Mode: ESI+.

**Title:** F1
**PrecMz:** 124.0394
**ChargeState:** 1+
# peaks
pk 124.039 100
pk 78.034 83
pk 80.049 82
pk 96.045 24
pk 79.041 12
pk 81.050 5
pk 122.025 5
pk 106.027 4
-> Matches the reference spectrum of nicotinic acid. Formula C6H5NO2, ion [M+H]+, structure O=C(O)c1cccnc1. (Pyridines and derivatives). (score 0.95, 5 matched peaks). Retention 19 s.
Peaks:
- m/z 78.034 C5H4N+
- m/z 80.049 C5H6N+
- m/z 96.045 C5H6NO+
- m/z 124.039 precursor

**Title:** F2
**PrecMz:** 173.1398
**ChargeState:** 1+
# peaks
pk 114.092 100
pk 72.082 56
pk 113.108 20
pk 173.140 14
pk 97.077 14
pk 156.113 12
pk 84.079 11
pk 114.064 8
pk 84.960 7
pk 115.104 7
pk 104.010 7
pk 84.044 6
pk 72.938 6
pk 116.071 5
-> Likely formula C7H16N4O ([M+H]+, ion C7H17N4O+). Retention 20 s.
Ranked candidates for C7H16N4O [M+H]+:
- Acetylagmatine, CC(=O)NCCCCNC(=N)N 0.28
- other 0.72
Peaks:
- m/z 72.082 C4H10N+
- m/z 84.044 C4H6NO+
- m/z 97.077 C5H9N2+
- m/z 113.108 C6H13N2+
- m/z 114.092 C6H12NO+
- m/z 156.113 C7H14N3O+
- m/z 173.140 precursor

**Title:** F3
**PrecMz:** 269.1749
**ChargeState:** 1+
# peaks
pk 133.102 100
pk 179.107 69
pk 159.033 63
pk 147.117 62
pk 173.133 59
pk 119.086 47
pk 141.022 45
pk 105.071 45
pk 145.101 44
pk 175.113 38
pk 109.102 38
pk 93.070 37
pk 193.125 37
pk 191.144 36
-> Composition C15H25O4+; not identified further. Class: Prenol lipids. Retention 177 s.
Ranked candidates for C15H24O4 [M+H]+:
- Deoxydihydro-artemisinin, CC1CCC2C(C)C(O)OC3OC4(C)CCC1C32O4 0.06
- CC1CCC2C(C)COC3OC4(C)CCC1C32OO4 0.04
- other 0.90
Peaks:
- m/z 93.070 C7H9+
- m/z 105.071 C8H9+
- m/z 109.102 C8H13+
- m/z 119.086 C9H11+
- m/z 133.102 C10H13+
- m/z 145.101 C11H13+
- m/z 147.117 C11H15+
- m/z 173.133 C13H17+
- m/z 175.113 C12H15O+
- m/z 179.107 C11H15O2+

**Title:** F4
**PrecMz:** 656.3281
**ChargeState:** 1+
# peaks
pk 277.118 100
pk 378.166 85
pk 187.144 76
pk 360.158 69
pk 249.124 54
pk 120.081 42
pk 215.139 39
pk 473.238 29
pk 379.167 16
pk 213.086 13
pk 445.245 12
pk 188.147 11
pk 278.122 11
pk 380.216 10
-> Likely formula C33H45N5O9 ([M+H]+, ion C33H46N5O9+). Class: Carboxylic acids and derivatives. Retention 239 s.
Ranked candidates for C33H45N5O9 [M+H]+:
- CCC(C)C(NC(=O)C(NC(=O)C(CCC(=O)O)NC(=O)C(N)Cc1ccccc1)C(C)O)C(=O)NC(Cc1ccccc1)C(=O)O (in silico) 0.12
- CC(C)CC(NC(=O)C(NC(=O)C(CCC(=O)O)NC(=O)C(N)Cc1ccccc1)C(C)O)C(=O)NC(Cc1ccccc1)C(=O)O (in silico) 0.07
- other 0.81
Peaks:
- m/z 120.081 C8H10N+
- m/z 187.144 C9H19N2O2+
- m/z 213.086 C7H11N5O3+•
- m/z 215.139 C10H19N2O3+
- m/z 249.124 C13H17N2O3+
- m/z 277.118 C14H17N2O4+
- m/z 378.166 C18H24N3O6+
- m/z 473.238 C21H35N3O9+•

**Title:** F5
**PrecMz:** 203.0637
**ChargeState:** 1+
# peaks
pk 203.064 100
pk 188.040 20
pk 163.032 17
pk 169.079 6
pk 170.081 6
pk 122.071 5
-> Composition C11H11N2S+; not identified further. Retention 726 s.
Ranked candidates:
- 1,6-dimethyl-[1,3]thiazolo[3,2-a]benzimidazole, Cc1ccc2c(c1)nc1scc(C)n12 as [M+H]+ 0.05
- 1,4-dimethyl-[1,3]thiazolo[3,2-a]benzimidazol-4-ium, Cc1csc2n1c1ccccc1[n+]2C as [M]+ 0.04
- 3-methyl-4H-[1,3]thiazino[3,2-a]benzimidazole, CC1=CSc2nc3ccccc3n2C1 as [M+H]+ 0.04
- other 0.87
Peaks:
- m/z 163.032 C8H7N2S+
- m/z 188.040 C10H8N2S+•
- m/z 203.064 precursor

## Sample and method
Organism: Acinonyx jubatus
Acquired on: maXis
Preparation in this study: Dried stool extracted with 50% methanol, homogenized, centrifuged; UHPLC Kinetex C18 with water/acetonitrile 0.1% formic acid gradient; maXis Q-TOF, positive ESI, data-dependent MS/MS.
Treatment: Special Beef diet
Material: feces
Health: healthy
Study: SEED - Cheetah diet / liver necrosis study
